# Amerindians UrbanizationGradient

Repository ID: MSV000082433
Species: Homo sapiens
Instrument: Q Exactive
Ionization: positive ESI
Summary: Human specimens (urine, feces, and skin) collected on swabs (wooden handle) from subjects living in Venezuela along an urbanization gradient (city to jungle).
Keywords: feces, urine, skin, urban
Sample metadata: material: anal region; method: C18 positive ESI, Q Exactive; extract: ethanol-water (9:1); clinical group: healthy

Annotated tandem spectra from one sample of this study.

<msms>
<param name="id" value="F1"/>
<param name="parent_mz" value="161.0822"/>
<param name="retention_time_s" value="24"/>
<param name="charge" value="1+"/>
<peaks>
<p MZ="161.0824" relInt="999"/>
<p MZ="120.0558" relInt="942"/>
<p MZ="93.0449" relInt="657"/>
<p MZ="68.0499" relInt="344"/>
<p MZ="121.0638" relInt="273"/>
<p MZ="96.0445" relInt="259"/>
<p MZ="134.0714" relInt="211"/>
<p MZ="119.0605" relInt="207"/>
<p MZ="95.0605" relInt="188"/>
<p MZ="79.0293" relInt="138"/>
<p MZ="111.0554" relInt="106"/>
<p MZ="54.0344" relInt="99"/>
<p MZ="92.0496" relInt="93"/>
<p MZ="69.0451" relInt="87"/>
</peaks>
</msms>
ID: Composition C8H9N4+; not identified further. Estimated probability 1.00.
Peaks:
- 54.0344 C3H4N+ (C5H5N3 lost)
- 68.0499 C4H6N+ (C4H3N3 lost)
- 69.0451 C3H5N2+ (C5H4N2 lost)
- 79.0293 C4H3N2+ (C4H6N2 lost)
- 92.0496 C6H6N+ (C2H3N3 lost)
- 93.0449 C5H5N2+ (C3H4N2 lost)
- 95.0605 C5H7N2+ (C3H2N2 lost)
- 119.0605 C7H7N2+ (CH2N2 lost)
- 120.0558 C6H6N3+ (C2H3N lost)
- 121.0638 C6H7N3+•
- 134.0714 C7H8N3+ (HCN lost)
- 161.0824 C8H9N4+ precursor

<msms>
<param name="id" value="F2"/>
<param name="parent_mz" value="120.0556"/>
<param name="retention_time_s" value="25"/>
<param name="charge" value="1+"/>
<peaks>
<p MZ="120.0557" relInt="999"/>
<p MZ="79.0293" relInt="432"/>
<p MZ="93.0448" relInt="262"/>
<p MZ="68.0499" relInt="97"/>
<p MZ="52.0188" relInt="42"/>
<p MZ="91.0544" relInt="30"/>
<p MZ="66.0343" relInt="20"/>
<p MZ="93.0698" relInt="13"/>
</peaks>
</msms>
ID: Composition C6H6N3+; not identified further. Estimated probability 1.00.
Peaks:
- 52.0188 C3H2N+ (C3H4N2 lost)
- 66.0343 C4H4N+ (C2H2N2 lost)
- 79.0293 C4H3N2+ (C2H3N lost)
- 93.0448 C5H5N2+ (HCN lost)
- 120.0557 C6H6N3+ precursor

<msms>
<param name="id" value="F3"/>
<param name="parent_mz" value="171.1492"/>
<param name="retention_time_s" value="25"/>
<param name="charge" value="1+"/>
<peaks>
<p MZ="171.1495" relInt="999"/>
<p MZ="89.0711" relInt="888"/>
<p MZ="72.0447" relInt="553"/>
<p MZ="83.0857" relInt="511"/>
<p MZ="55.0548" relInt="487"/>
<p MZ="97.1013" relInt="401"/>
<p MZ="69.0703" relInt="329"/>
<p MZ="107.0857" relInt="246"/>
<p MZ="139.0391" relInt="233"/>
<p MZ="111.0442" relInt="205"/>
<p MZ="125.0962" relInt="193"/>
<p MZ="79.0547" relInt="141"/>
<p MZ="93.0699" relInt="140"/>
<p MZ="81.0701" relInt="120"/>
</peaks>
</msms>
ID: C9H19N2O+; most likely C9H18N2O as [M+H]+. No structure assigned. Estimated probability 0.96.
Structure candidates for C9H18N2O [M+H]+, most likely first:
- 3-Cyclohexyl-1,1-dimethylurea, CN(C)C(=O)NC1CCCCC1 (22%)
- other (78%)
Peaks:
- 55.0548 C4H7+ (C5H12N2O lost)
- 69.0703 C5H9+ (C4H10N2O lost)
- 72.0447 C3H6NO+ (C6H13N lost)
- 79.0547 C6H7+ (C3H12N2O lost)
- 81.0701 C6H9+ (C3H10N2O lost)
- 83.0857 C6H11+ (C3H8N2O lost)
- 89.0711 C3H9N2O+ (C6H10 lost)
- 93.0699 C7H9+ (C2H10N2O lost)
- 97.1013 C7H13+ (C2H6N2O lost)
- 107.0857 C8H11+ (CH8N2O lost)
- 171.1495 C9H19N2O+ precursor

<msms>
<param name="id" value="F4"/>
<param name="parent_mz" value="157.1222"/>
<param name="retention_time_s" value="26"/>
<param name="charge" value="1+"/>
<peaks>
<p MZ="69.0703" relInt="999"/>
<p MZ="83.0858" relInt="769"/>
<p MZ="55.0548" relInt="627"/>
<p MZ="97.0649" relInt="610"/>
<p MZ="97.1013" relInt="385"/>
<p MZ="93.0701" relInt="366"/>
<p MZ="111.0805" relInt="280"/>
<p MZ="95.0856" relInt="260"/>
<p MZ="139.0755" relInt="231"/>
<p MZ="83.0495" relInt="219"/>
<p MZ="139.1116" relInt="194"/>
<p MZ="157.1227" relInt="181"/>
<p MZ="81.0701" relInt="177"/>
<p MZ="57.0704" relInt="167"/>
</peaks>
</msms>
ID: C9H17O2+; most likely C9H16O2 as [M+H]+. No structure assigned. Estimated probability 0.97.
Structure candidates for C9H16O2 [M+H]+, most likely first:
- Hept-trans-2-en-1-yl acetate, CCCCC=CCOC(C)=O (7%)
- hex-2-en-1-yl propanoate, CCCC=CCOC(=O)CC (6%)
- Delta-nonalactone, CCCCC1CCCC(=O)O1 (4%)
- Allyl hexanoate, C=CCOC(=O)CCCCC (3%)
- other (80%)
Peaks:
- 55.0548 C4H7+ (C5H10O2 lost)
- 57.0704 C4H9+ (C5H8O2 lost)
- 69.0703 C5H9+ (C4H8O2 lost)
- 81.0701 C6H9+ (C3H8O2 lost)
- 83.0495 C5H7O+ (C4H10O lost)
- 83.0858 C6H11+ (C3H6O2 lost)
- 93.0701 C7H9+ (C2H8O2 lost)
- 95.0856 C7H11+ (C2H6O2 lost)
- 97.0649 C6H9O+ (C3H8O lost)
- 97.1013 C7H13+ (C2H4O2 lost)
- 111.0805 C7H11O+ (C2H6O lost)
- 139.1116 C9H15O+ (H2O lost)
- 157.1227 C9H17O2+ precursor

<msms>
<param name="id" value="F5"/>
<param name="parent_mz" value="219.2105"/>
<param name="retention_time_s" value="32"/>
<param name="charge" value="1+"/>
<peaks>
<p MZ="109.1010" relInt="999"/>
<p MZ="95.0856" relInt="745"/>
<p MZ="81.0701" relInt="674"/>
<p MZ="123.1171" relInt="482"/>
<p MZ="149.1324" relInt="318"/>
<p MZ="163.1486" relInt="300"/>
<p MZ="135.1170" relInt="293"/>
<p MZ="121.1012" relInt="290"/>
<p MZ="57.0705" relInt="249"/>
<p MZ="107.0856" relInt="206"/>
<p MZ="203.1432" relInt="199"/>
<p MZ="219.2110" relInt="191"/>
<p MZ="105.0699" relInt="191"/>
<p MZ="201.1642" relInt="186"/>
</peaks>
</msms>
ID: Composition C16H27+; not identified further. Estimated probability 0.99.
Peaks:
- 57.0705 C4H9+ (C12H18 lost)
- 81.0701 C6H9+ (C10H18 lost)
- 95.0856 C7H11+ (C9H16 lost)
- 105.0699 C8H9+ (C8H18 lost)
- 107.0856 C8H11+ (C8H16 lost)
- 109.1010 C8H13+ (C8H14 lost)
- 123.1171 C9H15+ (C7H12 lost)
- 135.1170 C10H15+ (C6H12 lost)
- 149.1324 C11H17+ (C5H10 lost)
- 163.1486 C12H19+ (C4H8 lost)
- 219.2110 C16H27+ precursor

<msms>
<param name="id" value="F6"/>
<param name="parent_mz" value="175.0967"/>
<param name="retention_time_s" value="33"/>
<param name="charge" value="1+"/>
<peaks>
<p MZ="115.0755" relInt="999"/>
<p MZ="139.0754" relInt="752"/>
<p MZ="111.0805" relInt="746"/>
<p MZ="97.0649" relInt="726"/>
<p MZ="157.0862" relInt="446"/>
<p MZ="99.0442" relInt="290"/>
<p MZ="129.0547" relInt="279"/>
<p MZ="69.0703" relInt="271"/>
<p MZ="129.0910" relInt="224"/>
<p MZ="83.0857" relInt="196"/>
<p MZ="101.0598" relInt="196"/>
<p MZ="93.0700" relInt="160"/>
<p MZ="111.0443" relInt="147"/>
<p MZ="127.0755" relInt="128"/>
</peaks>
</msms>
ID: C8H15O4+; most likely C8H14O4 as [M+H]+. No structure assigned. Estimated probability 0.92.
Peaks:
- 69.0703 C5H9+ (C3H6O4 lost)
- 83.0857 C6H11+ (C2H4O4 lost)
- 93.0700 C7H9+ (CH6O4 lost)
- 97.0649 C6H9O+ (C2H6O3 lost)
- 99.0442 C5H7O2+ (C3H8O2 lost)
- 101.0598 C5H9O2+ (C3H6O2 lost)
- 111.0443 C6H7O2+ (C2H8O2 lost)
- 111.0805 C7H11O+ (CH2O2 + H2O lost)
- 115.0755 C6H11O2+ (C2H4O2 lost)
- 127.0755 C7H11O2+ (CH4O2 lost)
- 129.0547 C6H9O3+ (C2H6O lost)
- 129.0910 C7H13O2+ (CH2O2 lost)
- 139.0754 C8H11O2+ (2 H2O lost)
- 157.0862 C8H13O3+ (H2O lost)

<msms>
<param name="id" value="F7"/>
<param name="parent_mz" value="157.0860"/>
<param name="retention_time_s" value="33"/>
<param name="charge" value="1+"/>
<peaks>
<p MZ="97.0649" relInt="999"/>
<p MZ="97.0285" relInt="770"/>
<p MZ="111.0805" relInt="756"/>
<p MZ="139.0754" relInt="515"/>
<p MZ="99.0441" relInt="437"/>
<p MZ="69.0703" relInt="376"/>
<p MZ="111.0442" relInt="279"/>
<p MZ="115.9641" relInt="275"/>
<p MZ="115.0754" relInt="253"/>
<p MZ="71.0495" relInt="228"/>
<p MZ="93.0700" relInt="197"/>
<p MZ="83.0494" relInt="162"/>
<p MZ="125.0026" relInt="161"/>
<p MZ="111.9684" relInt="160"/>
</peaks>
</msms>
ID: Composition C8H13O3+; not identified further. Estimated probability 1.00.
Peaks:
- 69.0703 C5H9+ (C3H4O3 lost)
- 71.0495 C4H7O+ (C4H6O2 lost)
- 83.0494 C5H7O+ (C3H6O2 lost)
- 93.0700 C7H9+ (CH2O2 + H2O lost)
- 97.0285 C5H5O2+ (C3H8O lost)
- 97.0649 C6H9O+ (C2H4O2 lost)
- 99.0441 C5H7O2+ (C3H6O lost)
- 111.0442 C6H7O2+ (C2H6O lost)
- 111.0805 C7H11O+ (CH2O2 lost)
- 115.0754 C6H11O2+ (C2H2O lost)
- 139.0754 C8H11O2+ (H2O lost)

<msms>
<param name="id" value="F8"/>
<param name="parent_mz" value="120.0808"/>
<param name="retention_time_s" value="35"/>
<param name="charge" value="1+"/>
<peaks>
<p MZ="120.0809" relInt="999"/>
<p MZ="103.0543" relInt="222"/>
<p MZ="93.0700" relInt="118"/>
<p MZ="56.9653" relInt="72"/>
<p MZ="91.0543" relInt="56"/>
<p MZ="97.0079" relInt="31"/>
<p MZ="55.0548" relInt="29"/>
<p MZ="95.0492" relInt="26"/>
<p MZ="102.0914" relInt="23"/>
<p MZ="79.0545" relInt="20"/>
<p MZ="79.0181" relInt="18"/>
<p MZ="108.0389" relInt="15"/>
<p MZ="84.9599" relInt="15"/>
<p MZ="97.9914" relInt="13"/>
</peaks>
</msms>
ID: Composition C8H10N+; not identified further. Estimated probability 1.00.
Peaks:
- 55.0548 C4H7+ (C4H3N lost)
- 79.0545 C6H7+ (C2H3N lost)
- 91.0543 C7H7+ (CH3N lost)
- 93.0700 C7H9+ (HCN lost)
- 103.0543 C8H7+ (NH3 lost)
- 120.0809 C8H10N+ precursor

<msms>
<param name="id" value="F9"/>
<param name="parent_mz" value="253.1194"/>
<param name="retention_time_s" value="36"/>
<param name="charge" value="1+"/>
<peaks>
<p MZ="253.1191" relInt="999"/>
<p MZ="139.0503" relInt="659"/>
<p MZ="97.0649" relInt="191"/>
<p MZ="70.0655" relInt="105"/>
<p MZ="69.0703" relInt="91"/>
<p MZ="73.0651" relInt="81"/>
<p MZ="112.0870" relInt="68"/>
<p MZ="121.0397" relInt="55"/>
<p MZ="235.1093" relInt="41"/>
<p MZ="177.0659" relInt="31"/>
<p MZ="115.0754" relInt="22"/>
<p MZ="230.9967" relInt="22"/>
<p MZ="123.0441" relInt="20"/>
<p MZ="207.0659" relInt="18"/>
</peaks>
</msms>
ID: C12H17N2O4+; most likely C12H16N2O4 as [M+H]+. No structure assigned. Estimated probability 0.95.
Peaks:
- 69.0703 C5H9+ (C7H8N2O4 lost)
- 70.0655 C4H8N+ (C8H9NO4 lost)
- 73.0651 C4H9O+ (C8H8N2O3 lost)
- 97.0649 C6H9O+ (C6H8N2O3 lost)
- 121.0397 C6H5N2O+ (C6H12O3 lost)
- 139.0503 C6H7N2O2+ (C6H10O2 lost)
- 177.0659 C9H9N2O2+ (C3H8O2 lost)
- 235.1093 C12H15N2O3+ (H2O lost)
- 253.1191 C12H17N2O4+ precursor

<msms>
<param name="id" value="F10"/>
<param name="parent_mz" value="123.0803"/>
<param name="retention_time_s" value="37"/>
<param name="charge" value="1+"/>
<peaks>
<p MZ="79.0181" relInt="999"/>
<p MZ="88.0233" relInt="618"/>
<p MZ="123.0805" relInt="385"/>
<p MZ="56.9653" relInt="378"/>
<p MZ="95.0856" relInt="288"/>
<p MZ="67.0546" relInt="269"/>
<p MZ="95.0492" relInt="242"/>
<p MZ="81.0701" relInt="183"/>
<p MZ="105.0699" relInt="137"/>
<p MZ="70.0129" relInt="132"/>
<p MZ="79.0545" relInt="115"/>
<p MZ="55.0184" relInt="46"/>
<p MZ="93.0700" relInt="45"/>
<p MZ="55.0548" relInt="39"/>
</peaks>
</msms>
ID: C8H11O+; most likely C8H10O as [M+H]+. No structure assigned. Estimated probability 0.96.
Peaks:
- 55.0184 C3H3O+ (C5H8 lost)
- 67.0546 C5H7+ (C3H4O lost)
- 79.0181 C5H3O+ (C3H8 lost)
- 79.0545 C6H7+ (C2H4O lost)
- 81.0701 C6H9+ (C2H2O lost)
- 93.0700 C7H9+ (CH2O lost)
- 95.0492 C6H7O+ (C2H4 lost)
- 95.0856 C7H11+ (CO lost)
- 105.0699 C8H9+ (H2O lost)

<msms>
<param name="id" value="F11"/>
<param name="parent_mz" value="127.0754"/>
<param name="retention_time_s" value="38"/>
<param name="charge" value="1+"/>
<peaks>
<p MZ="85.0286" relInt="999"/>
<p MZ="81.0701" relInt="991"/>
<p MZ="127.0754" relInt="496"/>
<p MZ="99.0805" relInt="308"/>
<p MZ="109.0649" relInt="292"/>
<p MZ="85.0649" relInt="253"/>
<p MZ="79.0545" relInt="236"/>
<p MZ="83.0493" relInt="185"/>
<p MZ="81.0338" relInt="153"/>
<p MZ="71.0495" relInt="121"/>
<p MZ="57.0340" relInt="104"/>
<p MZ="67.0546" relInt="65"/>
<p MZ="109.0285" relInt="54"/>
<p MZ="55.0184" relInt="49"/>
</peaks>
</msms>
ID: Composition C7H11O2+; not identified further. Estimated probability 1.00.
Peaks:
- 55.0184 C3H3O+ (C4H8O lost)
- 57.0340 C3H5O+ (C4H6O lost)
- 67.0546 C5H7+ (C2H4O2 lost)
- 71.0495 C4H7O+ (C3H4O lost)
- 79.0545 C6H7+ (CH4O2 lost)
- 81.0338 C5H5O+ (C2H6O lost)
- 81.0701 C6H9+ (CH2O2 lost)
- 83.0493 C5H7O+ (C2H4O lost)
- 85.0286 C4H5O2+ (C3H6 lost)
- 85.0649 C5H9O+ (C2H2O lost)
- 99.0805 C6H11O+ (CO lost)
- 109.0649 C7H9O+ (H2O lost)
- 127.0754 C7H11O2+ precursor

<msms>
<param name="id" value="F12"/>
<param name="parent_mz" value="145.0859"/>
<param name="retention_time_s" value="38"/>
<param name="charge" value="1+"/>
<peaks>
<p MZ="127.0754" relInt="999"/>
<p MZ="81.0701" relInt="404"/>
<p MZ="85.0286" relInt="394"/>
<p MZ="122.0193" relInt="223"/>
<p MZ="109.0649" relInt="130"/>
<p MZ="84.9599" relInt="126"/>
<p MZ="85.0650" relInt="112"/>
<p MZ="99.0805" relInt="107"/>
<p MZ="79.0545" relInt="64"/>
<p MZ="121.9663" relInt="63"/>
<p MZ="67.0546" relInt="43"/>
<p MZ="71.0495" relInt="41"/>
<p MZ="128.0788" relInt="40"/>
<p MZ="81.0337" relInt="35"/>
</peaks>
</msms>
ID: C7H13O3+; most likely C7H12O3 as [M+H]+. No structure assigned. Estimated probability 0.94.
Peaks:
- 67.0546 C5H7+ (C2H6O3 lost)
- 71.0495 C4H7O+ (C3H6O2 lost)
- 79.0545 C6H7+ (CH6O3 lost)
- 81.0701 C6H9+ (CH2O2 + H2O lost)
- 85.0286 C4H5O2+ (C3H8O lost)
- 85.0650 C5H9O+ (C2H4O2 lost)
- 99.0805 C6H11O+ (CH2O2 lost)
- 109.0649 C7H9O+ (2 H2O lost)
- 127.0754 C7H11O2+ (H2O lost)

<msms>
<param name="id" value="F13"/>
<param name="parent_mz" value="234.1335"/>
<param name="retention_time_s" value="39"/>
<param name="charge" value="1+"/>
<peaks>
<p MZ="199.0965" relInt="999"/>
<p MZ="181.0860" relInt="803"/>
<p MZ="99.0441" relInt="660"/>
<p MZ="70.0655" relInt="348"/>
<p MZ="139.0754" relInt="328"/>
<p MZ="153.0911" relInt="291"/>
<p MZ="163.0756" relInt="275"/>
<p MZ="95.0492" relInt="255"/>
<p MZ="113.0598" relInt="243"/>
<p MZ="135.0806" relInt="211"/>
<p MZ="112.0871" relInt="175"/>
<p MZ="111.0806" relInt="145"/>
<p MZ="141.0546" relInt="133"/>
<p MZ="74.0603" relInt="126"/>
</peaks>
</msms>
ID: Composition C10H20NO5+; not identified further. Estimated probability 1.00.
Peaks:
- 95.0492 C6H7O+ (C4H13NO4 lost)
- 99.0441 C5H7O2+ (C5H13NO3 lost)
- 111.0806 C7H11O+ (C3H9NO4 lost)
- 113.0598 C6H9O2+ (C4H11NO3 lost)
- 139.0754 C8H11O2+ (C2H9NO3 lost)
- 141.0546 C7H9O3+ (C3H11NO2 lost)
- 153.0911 C9H13O2+ (CH7NO3 lost)
- 163.0756 C10H11O2+ (H9NO3 lost)
- 181.0860 C10H13O3+ (2 H2O + NH3 lost)
- 199.0965 C10H15O4+ (H2O + NH3 lost)

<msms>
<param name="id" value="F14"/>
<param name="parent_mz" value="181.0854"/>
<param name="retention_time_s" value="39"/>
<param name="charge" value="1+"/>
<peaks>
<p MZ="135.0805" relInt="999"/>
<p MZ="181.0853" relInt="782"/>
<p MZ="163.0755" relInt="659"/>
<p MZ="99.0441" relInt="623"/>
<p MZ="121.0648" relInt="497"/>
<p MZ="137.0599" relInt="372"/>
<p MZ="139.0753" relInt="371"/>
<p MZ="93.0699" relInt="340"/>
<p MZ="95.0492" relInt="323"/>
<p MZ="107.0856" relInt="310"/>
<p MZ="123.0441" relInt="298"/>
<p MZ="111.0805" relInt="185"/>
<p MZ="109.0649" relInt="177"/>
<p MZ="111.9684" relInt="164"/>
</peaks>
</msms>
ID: Composition C10H13O3+; not identified further. Estimated probability 1.00.
Peaks:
- 93.0699 C7H9+ (C3H4O3 lost)
- 95.0492 C6H7O+ (C4H6O2 lost)
- 99.0441 C5H7O2+ (C5H6O lost)
- 107.0856 C8H11+ (C2H2O3 lost)
- 109.0649 C7H9O+ (C3H4O2 lost)
- 111.0805 C7H11O+ (C3H2O2 lost)
- 121.0648 C8H9O+ (C2H4O2 lost)
- 123.0441 C7H7O2+ (C3H6O lost)
- 137.0599 C8H9O2+ (C2H4O lost)
- 139.0753 C8H11O2+ (C2H2O lost)
- 163.0755 C10H11O2+ (H2O lost)
- 181.0853 C10H13O3+ precursor

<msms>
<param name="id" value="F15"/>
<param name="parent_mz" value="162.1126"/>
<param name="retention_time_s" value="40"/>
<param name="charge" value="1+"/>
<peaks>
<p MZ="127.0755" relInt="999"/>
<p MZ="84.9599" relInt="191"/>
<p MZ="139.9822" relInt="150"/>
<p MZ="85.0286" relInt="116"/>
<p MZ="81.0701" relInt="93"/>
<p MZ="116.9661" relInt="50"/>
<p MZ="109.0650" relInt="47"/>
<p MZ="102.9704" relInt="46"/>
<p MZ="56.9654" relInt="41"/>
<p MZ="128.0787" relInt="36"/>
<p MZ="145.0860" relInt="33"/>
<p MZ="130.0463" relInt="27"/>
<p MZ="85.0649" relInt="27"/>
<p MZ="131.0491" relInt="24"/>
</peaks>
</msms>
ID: C7H16NO3+; most likely C7H12O3 as [M+NH4]+. No structure assigned. Estimated probability 0.95.
Structure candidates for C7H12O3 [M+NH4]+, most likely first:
- 5-(2-hydroxypropyl)oxolan-2-one, CC(O)CC1CCC(=O)O1 (24%)
- 3-(oxolan-2-yl)propanoic acid, O=C(O)CCC1CCCO1 (4%)
- other (72%)
Peaks:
- 81.0701 C6H9+ (CH7NO3 lost)
- 85.0286 C4H5O2+ (C3H11NO lost)
- 109.0650 C7H9O+ (2 H2O + NH3 lost)
- 127.0755 C7H11O2+ (H2O + NH3 lost)

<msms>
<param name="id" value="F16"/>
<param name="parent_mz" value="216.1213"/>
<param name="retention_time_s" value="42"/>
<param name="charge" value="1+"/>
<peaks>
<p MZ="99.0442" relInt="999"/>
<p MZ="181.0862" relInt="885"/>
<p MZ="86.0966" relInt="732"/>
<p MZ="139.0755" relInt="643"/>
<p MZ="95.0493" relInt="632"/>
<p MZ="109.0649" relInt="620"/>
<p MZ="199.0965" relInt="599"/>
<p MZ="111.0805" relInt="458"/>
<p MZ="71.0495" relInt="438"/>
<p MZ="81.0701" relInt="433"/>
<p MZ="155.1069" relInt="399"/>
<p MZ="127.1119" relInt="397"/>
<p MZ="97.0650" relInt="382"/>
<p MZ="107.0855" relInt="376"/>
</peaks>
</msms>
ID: Composition C10H18NO4+; not identified further. Estimated probability 1.00.
Peaks:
- 71.0495 C4H7O+ (C6H11NO3 lost)
- 81.0701 C6H9+ (C4H9NO4 lost)
- 95.0493 C6H7O+ (C4H11NO3 lost)
- 97.0650 C6H9O+ (C4H9NO3 lost)
- 99.0442 C5H7O2+ (C5H11NO2 lost)
- 107.0855 C8H11+ (C2H7NO4 lost)
- 109.0649 C7H9O+ (C3H9NO3 lost)
- 111.0805 C7H11O+ (C3H7NO3 lost)
- 127.1119 C8H15O+ (C2H3NO3 lost)
- 139.0755 C8H11O2+ (C2H7NO2 lost)
- 155.1069 C9H15O2+ (CH3NO2 lost)
- 181.0862 C10H13O3+ (H2O + NH3 lost)
- 199.0965 C10H15O4+ (NH3 lost)

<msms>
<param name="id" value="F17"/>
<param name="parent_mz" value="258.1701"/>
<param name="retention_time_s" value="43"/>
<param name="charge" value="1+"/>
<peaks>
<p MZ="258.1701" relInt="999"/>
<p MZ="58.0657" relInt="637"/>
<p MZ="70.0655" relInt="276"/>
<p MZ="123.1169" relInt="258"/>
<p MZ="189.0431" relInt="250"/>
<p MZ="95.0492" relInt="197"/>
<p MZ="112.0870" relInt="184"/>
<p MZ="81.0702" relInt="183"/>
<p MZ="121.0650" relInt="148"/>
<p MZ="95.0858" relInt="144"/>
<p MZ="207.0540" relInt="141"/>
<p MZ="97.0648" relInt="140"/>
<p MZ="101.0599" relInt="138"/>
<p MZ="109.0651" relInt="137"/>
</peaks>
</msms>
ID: Composition C13H24NO4+; not identified further. Estimated probability 0.98.
Peaks:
- 81.0702 C6H9+ (C7H15NO4 lost)
- 95.0492 C6H7O+ (C7H17NO3 lost)
- 95.0858 C7H11+ (C6H13NO4 lost)
- 97.0648 C6H9O+ (C7H15NO3 lost)
- 101.0599 C5H9O2+ (C8H15NO2 lost)
- 109.0651 C7H9O+ (C6H15NO3 lost)
- 121.0650 C8H9O+ (C5H15NO3 lost)
- 123.1169 C9H15+ (C4H9NO4 lost)
- 258.1701 C13H24NO4+ precursor

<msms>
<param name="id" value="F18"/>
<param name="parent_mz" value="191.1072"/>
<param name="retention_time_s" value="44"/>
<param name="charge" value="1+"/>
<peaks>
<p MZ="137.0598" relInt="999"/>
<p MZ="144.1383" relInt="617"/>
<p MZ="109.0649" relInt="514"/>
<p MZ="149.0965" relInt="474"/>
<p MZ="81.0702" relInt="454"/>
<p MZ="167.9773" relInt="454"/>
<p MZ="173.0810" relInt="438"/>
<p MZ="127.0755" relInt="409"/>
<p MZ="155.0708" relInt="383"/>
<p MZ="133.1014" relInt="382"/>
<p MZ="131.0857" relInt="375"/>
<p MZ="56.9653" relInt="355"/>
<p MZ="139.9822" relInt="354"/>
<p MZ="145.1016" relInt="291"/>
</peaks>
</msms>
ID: Composition C12H15O2+; not identified further. Estimated probability 0.97.
Peaks:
- 81.0702 C6H9+ (C6H6O2 lost)
- 109.0649 C7H9O+ (C5H6O lost)
- 127.0755 C7H11O2+ (C5H4 lost)
- 131.0857 C10H11+ (C2H4O2 lost)
- 137.0598 C8H9O2+ (C4H6 lost)
- 145.1016 C11H13+ (CH2O2 lost)

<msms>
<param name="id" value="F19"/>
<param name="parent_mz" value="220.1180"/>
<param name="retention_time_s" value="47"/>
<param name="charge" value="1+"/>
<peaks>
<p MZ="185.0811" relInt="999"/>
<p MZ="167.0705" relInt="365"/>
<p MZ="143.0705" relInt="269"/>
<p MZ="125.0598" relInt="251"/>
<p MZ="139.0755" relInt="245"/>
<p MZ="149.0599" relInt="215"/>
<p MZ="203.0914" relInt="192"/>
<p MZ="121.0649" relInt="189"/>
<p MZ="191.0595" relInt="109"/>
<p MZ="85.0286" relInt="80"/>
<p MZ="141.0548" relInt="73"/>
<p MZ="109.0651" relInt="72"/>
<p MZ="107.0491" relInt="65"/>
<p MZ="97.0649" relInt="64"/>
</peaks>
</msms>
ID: Composition C9H18NO5+; not identified further. Estimated probability 1.00.
Peaks:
- 85.0286 C4H5O2+ (C5H13NO3 lost)
- 97.0649 C6H9O+ (C3H9NO4 lost)
- 107.0491 C7H7O+ (C2H11NO4 lost)
- 109.0651 C7H9O+ (C2H9NO4 lost)
- 121.0649 C8H9O+ (CH9NO4 lost)
- 125.0598 C7H9O2+ (C2H9NO3 lost)
- 139.0755 C8H11O2+ (CH7NO3 lost)
- 141.0548 C7H9O3+ (C2H9NO2 lost)
- 143.0705 C7H11O3+ (C2H7NO2 lost)
- 149.0599 C9H9O2+ (H9NO3 lost)
- 167.0705 C9H11O3+ (2 H2O + NH3 lost)
- 185.0811 C9H13O4+ (H2O + NH3 lost)
- 203.0914 C9H15O5+ (NH3 lost)

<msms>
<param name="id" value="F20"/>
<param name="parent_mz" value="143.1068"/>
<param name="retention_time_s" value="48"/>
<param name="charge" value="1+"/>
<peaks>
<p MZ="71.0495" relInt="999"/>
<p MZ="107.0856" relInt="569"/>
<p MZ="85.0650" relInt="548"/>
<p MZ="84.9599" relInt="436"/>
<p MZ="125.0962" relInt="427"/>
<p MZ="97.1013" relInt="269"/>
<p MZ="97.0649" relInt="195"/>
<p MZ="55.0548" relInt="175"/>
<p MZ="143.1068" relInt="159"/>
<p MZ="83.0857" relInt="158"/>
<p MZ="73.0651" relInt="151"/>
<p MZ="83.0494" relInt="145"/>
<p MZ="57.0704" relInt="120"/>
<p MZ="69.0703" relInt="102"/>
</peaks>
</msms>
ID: C8H15O2+; most likely C8H14O2 as [M+H]+. No structure assigned. Estimated probability 0.89.
Peaks:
- 55.0548 C4H7+ (C4H8O2 lost)
- 57.0704 C4H9+ (C4H6O2 lost)
- 69.0703 C5H9+ (C3H6O2 lost)
- 71.0495 C4H7O+ (C4H8O lost)
- 73.0651 C4H9O+ (C4H6O lost)
- 83.0494 C5H7O+ (C3H8O lost)
- 83.0857 C6H11+ (C2H4O2 lost)
- 85.0650 C5H9O+ (C3H6O lost)
- 97.0649 C6H9O+ (C2H6O lost)
- 97.1013 C7H13+ (CH2O2 lost)
- 107.0856 C8H11+ (2 H2O lost)
- 143.1068 C8H15O2+ precursor

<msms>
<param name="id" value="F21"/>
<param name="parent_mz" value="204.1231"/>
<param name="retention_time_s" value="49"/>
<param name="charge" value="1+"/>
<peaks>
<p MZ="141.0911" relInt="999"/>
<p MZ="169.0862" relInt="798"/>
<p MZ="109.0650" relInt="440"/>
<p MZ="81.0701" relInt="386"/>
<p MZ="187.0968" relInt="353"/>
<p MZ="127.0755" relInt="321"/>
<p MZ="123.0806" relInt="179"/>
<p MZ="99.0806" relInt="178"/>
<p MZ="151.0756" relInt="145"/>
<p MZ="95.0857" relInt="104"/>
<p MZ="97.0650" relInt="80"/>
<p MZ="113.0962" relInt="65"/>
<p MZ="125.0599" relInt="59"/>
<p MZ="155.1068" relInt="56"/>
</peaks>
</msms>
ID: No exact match. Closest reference: gamma-Octanolactone, CCCCC1CCC(=O)O1 ([M+NH4]+ 160.1332), shifted by +43.9898 (+CO2). So [M+NH4]+ of C9H14O4. Treat the relationship as a lead only.
Peaks:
- 81.0701 C6H9+ (C3H9NO4 lost)
- 125.0599 C7H9O2+ (C2H9NO2 lost)
- 127.0755 C7H11O2+ (C2H7NO2 lost)
- 141.0911 C8H13O2+ (CH5NO2 lost)
- 151.0756 C9H11O2+ (2 H2O + NH3 lost)
- 169.0862 C9H13O3+ (H2O + NH3 lost)
- 187.0968 C9H15O4+ (NH3 lost)

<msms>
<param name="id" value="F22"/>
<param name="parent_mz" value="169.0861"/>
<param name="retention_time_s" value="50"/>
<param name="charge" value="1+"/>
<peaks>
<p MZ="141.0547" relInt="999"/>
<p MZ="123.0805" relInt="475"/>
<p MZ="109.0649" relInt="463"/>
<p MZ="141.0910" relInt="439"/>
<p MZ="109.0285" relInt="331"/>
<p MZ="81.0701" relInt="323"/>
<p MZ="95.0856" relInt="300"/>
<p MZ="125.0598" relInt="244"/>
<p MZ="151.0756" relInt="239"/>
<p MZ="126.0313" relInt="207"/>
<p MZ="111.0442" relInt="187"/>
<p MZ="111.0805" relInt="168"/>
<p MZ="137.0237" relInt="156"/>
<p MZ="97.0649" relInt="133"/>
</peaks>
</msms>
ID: Composition C9H13O3+; not identified further. Estimated probability 1.00.
Peaks:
- 81.0701 C6H9+ (C3H4O3 lost)
- 95.0856 C7H11+ (C2H2O3 lost)
- 97.0649 C6H9O+ (C3H4O2 lost)
- 109.0285 C6H5O2+ (C3H8O lost)
- 109.0649 C7H9O+ (C2H4O2 lost)
- 111.0442 C6H7O2+ (C3H6O lost)
- 111.0805 C7H11O+ (C2H2O2 lost)
- 125.0598 C7H9O2+ (C2H4O lost)
- 126.0313 C6H6O3+•
- 141.0547 C7H9O3+ (C2H4 lost)
- 141.0910 C8H13O2+ (CO lost)
- 151.0756 C9H11O2+ (H2O lost)

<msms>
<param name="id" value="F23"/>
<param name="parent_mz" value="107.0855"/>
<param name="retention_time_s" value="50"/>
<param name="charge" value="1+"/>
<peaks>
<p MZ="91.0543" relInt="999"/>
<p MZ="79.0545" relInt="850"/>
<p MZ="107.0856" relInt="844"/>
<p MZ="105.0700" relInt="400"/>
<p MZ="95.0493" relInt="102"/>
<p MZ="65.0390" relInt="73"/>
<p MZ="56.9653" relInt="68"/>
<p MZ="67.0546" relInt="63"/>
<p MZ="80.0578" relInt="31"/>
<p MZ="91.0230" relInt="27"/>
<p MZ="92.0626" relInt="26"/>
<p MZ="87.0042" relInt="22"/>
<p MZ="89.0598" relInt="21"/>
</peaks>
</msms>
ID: Composition C8H11+; not identified further. Estimated probability 1.00. Co-elutes with F20, which gives this ion as a fragment: possibly formed in the source.
Peaks:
- 65.0390 C5H5+ (C3H6 lost)
- 67.0546 C5H7+ (C3H4 lost)
- 79.0545 C6H7+ (C2H4 lost)
- 91.0543 C7H7+ (CH4 lost)
- 107.0856 C8H11+ precursor

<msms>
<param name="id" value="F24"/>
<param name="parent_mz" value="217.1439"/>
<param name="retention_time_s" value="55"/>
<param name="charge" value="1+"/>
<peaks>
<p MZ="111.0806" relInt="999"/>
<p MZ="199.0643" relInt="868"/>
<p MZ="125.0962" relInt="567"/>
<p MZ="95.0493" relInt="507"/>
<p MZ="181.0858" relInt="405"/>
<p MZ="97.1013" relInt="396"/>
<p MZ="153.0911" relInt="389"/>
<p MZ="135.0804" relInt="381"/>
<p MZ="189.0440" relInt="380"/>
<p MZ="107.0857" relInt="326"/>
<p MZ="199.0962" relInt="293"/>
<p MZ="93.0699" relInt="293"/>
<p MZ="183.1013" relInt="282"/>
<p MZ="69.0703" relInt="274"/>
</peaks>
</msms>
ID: C11H21O4+; most likely C11H20O4 as [M+H]+. No structure assigned. Estimated probability 0.91.
Peaks:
- 69.0703 C5H9+ (C6H12O4 lost)
- 93.0699 C7H9+ (C4H12O4 lost)
- 95.0493 C6H7O+ (C5H14O3 lost)
- 97.1013 C7H13+ (C4H8O4 lost)
- 107.0857 C8H11+ (C3H10O4 lost)
- 111.0806 C7H11O+ (C4H10O3 lost)
- 153.0911 C9H13O2+ (C2H8O2 lost)
- 183.1013 C10H15O3+ (CH6O lost)

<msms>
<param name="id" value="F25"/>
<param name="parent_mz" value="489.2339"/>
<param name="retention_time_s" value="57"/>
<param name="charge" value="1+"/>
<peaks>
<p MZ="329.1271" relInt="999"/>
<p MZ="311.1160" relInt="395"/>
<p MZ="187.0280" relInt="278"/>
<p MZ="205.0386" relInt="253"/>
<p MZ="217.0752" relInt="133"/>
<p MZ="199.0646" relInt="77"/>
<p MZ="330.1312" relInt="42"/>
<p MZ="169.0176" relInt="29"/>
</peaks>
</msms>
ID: No confident match or formula.

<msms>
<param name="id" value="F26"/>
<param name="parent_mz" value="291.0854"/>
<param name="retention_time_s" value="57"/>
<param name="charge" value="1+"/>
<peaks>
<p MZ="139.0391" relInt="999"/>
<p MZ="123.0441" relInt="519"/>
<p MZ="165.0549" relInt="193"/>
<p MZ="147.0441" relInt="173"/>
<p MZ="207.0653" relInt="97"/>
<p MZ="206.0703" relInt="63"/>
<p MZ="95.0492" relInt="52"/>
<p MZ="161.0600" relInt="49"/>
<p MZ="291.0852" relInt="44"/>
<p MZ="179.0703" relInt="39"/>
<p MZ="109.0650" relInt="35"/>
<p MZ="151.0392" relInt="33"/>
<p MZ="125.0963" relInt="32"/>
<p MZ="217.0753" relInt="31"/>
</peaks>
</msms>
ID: C15H14O6, seen as [M+H]+. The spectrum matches epicatechin, Oc1cc(O)c2c(c1)OC(c1ccc(O)c(O)c1)C(O)C2 (MSI level 2). The isomer 3`,4,4`,5,7-Pentahydroxyflavan (Oc1cc(O)c2c(c1)OC(c1ccc(O)c(O)c1)CC2O) fits about as well.
Peaks:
- 95.0492 C6H7O+ (C9H8O5 lost)
- 123.0441 C7H7O2+ (C8H8O4 lost)
- 139.0391 C7H7O3+ (C8H8O3 lost)
- 147.0441 C9H7O2+ (C6H8O4 lost)
- 151.0392 C8H7O3+ (C7H8O3 lost)
- 161.0600 C10H9O2+ (C5H6O4 lost)
- 165.0549 C9H9O3+ (C6H6O3 lost)
- 179.0703 C10H11O3+ (C5H4O3 lost)
- 207.0653 C11H11O4+ (C4H4O2 lost)
- 291.0852 C15H15O6+ precursor

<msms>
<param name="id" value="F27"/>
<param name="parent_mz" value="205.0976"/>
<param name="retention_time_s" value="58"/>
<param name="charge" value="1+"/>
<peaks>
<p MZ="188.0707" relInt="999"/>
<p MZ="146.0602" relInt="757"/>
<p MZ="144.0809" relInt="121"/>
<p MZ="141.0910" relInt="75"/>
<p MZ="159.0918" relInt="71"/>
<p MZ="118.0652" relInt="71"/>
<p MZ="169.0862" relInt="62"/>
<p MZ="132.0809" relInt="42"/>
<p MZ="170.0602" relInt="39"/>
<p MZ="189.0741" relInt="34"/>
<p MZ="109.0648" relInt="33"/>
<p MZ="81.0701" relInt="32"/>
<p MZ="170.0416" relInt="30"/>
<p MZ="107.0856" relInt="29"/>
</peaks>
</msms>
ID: [M+H]+ of Tryptophan (C11H12N2O2); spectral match. NC(Cc1c[nH]c2ccccc12)C(=O)O Could also be O=C(O)CNCc1c[nH]c2ccccc12.
Peaks:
- 118.0652 C8H8N+ (C3H5NO2 lost)
- 132.0809 C9H10N+ (C2H3NO2 lost)
- 144.0809 C10H10N+ (CH3NO2 lost)
- 146.0602 C9H8NO+ (C2H5NO lost)
- 159.0918 C10H11N2+ (CH2O2 lost)
- 170.0602 C11H8NO+ (H2O + NH3 lost)
- 188.0707 C11H10NO2+ (NH3 lost)

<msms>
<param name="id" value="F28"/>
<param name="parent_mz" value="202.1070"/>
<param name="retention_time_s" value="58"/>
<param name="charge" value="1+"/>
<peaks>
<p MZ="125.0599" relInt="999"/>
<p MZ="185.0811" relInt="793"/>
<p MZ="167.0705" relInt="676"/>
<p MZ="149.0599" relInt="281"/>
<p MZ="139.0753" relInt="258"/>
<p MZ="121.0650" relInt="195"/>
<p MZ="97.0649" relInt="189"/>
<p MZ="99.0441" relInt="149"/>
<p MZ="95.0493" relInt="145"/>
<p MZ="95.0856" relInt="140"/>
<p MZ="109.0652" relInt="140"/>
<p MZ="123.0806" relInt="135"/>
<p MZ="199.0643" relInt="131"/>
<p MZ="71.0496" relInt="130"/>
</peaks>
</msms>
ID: Composition C9H16NO4+; not identified further. Estimated probability 1.00.
Peaks:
- 71.0496 C4H7O+ (C5H9NO3 lost)
- 95.0493 C6H7O+ (C3H9NO3 lost)
- 95.0856 C7H11+ (C2H5NO4 lost)
- 97.0649 C6H9O+ (C3H7NO3 lost)
- 99.0441 C5H7O2+ (C4H9NO2 lost)
- 109.0652 C7H9O+ (C2H7NO3 lost)
- 121.0650 C8H9O+ (CH7NO3 lost)
- 125.0599 C7H9O2+ (C2H7NO2 lost)
- 139.0753 C8H11O2+ (CH5NO2 lost)
- 149.0599 C9H9O2+ (2 H2O + NH3 lost)
- 167.0705 C9H11O3+ (H2O + NH3 lost)
- 185.0811 C9H13O4+ (NH3 lost)

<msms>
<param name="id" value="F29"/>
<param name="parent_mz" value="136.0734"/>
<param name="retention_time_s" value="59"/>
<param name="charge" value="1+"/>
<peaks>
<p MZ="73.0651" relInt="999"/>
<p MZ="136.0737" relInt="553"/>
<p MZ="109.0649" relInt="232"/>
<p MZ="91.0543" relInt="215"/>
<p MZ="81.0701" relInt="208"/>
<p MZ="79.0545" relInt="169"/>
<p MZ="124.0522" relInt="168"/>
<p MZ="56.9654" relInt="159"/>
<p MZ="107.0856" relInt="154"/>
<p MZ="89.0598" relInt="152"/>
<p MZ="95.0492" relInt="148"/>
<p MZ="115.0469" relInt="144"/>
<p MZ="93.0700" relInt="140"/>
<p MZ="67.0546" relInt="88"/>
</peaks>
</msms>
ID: Composition C6H11NNaO+; not identified further. Another ion of the same compound would help confirm this. Estimated probability 0.98.
Peaks:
- 67.0546 C5H7+ (CH4NNaO lost)
- 73.0651 C4H9O+ (C2H2NNa lost)
- 79.0545 C6H7+ (H4NNaO lost)
- 81.0701 C6H9+ (H2NNaO lost)
- 95.0492 C6H7O+ (H4NNa lost)
- 136.0737 C6H11NNaO+ precursor

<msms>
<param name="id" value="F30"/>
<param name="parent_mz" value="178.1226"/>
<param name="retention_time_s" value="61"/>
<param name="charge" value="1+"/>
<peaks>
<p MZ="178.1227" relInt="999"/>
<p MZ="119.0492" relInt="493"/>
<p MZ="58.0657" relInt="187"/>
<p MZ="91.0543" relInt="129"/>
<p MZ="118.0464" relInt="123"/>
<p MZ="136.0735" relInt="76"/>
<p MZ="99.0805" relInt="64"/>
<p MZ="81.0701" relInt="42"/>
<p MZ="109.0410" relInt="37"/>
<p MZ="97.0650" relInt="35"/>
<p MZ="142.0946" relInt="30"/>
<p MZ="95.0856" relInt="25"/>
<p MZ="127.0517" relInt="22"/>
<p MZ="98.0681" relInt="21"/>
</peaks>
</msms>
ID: Composition C11H16NO+; not identified further. Estimated probability 1.00.
Structure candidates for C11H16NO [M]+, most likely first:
- (2-formylphenyl)methyl-trimethylazanium, C[N+](C)(C)Cc1ccccc1C=O (16%)
- trimethyl(phenacyl)azanium, C[N+](C)(C)CC(=O)c1ccccc1 (9%)
- (3-formylphenyl)methyl-trimethylazanium, C[N+](C)(C)Cc1cccc(C=O)c1 (6%)
- other (69%)
Peaks:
- 58.0657 C3H8N+ (C8H8O lost)
- 81.0701 C6H9+ (C5H7NO lost)
- 91.0543 C7H7+ (C4H9NO lost)
- 95.0856 C7H11+ (C4H5NO lost)
- 97.0650 C6H9O+ (C5H7N lost)
- 99.0805 C6H11O+ (C5H5N lost)
- 119.0492 C8H7O+ (C3H9N lost)
- 178.1227 C11H16NO+ precursor

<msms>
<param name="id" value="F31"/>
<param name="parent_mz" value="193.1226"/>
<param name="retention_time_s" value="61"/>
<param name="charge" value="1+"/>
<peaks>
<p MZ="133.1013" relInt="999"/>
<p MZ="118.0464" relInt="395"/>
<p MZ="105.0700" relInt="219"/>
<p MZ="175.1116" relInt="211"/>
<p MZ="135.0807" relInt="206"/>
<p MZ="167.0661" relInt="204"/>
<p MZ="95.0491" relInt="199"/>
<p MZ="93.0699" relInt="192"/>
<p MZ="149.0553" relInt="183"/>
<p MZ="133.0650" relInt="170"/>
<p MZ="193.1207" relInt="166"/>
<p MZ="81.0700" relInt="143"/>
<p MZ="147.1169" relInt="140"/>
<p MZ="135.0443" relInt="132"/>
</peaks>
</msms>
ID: Composition C12H17O2+; not identified further. May be an in-source fragment. Estimated probability 0.99.
Peaks:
- 81.0700 C6H9+ (C6H8O2 lost)
- 93.0699 C7H9+ (C5H8O2 lost)
- 95.0491 C6H7O+ (C6H10O lost)
- 105.0700 C8H9+ (C4H8O2 lost)
- 133.0650 C9H9O+ (C3H8O lost)
- 135.0443 C8H7O2+ (C4H10 lost)
- 147.1169 C11H15+ (CH2O2 lost)
- 175.1116 C12H15O+ (H2O lost)
- 193.1207 C12H17O2+ precursor

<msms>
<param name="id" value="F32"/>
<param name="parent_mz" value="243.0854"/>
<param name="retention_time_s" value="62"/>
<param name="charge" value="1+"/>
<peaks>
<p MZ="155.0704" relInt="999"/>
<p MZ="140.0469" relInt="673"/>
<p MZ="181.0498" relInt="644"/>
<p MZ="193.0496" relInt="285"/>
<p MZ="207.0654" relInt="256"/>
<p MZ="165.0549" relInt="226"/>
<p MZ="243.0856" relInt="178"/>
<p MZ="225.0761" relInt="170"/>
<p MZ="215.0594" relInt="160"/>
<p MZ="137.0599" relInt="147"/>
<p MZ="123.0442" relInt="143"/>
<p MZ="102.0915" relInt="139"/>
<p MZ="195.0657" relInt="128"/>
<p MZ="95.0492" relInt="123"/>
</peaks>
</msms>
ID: C11H15O6+; most likely C11H14O6 as [M+H]+. No structure assigned. Estimated probability 0.97.
Structure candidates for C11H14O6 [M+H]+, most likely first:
- 2,3-dihydroxy-1-(4-hydroxy-3,5-dimethoxyphenyl)propan-1-one, COc1cc(C(=O)C(O)CO)cc(OC)c1O (48%)
- methyl 2-hydroxy-2-(4-hydroxy-3,5-dimethoxyphenyl)acetate, COC(=O)C(O)c1cc(OC)c(O)c(OC)c1 (4%)
- other (48%)
Peaks:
- 95.0492 C6H7O+ (C5H8O5 lost)
- 123.0442 C7H7O2+ (C4H8O4 lost)
- 137.0599 C8H9O2+ (C3H6O4 lost)
- 140.0469 C7H8O3+•
- 155.0704 C8H11O3+ (C3H4O3 lost)
- 165.0549 C9H9O3+ (C2H6O3 lost)
- 181.0498 C9H9O4+ (C2H6O2 lost)
- 193.0496 C10H9O4+ (CH6O2 lost)
- 195.0657 C10H11O4+ (CH4O2 lost)
- 207.0654 C11H11O4+ (2 H2O lost)
- 225.0761 C11H13O5+ (H2O lost)
- 243.0856 C11H15O6+ precursor

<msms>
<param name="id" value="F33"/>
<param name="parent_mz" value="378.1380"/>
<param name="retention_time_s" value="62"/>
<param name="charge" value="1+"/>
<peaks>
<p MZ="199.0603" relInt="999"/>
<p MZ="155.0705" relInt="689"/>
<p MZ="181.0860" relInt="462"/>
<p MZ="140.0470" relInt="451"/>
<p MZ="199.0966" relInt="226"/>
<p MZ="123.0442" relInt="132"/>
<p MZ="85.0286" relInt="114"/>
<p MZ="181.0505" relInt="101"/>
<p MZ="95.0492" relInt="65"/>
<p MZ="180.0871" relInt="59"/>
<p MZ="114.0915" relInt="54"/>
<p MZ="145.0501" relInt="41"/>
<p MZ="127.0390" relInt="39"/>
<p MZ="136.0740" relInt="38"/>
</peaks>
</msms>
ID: Glucosyringic acid, COc1cc(C(=O)O)cc(OC)c1OC1OC(CO)C(O)C(O)C1O or a close isomer (C15H20O10, [M+NH4]+). Estimated probability 0.94.
Structure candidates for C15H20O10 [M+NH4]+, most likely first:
- Glucosyringic acid, COc1cc(C(=O)O)cc(OC)c1OC1OC(CO)C(O)C(O)C1O (35%)
- Benzoic acid + 1O, 2MeO, O-Hex, COc1cc(C(=O)OC2OC(CO)C(O)C(O)C2O)cc(OC)c1O (18%)
- other (47%)
Peaks:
- 85.0286 C4H5O2+
- 95.0492 C6H7O+
- 123.0442 C7H7O2+
- 140.0470 C7H8O3+•
- 145.0501 C6H9O4+
- 155.0705 C8H11O3+
- 180.0871 C6H14NO5+ (C9H10O5 lost)
- 181.0505 C9H9O4+ (C6H15NO6 lost)
- 181.0860 C10H13O3+ (C5H11NO7 lost)
- 199.0603 C9H11O5+ (C6H13NO5 lost)
- 199.0966 C10H15O4+ (C5H9NO6 lost)
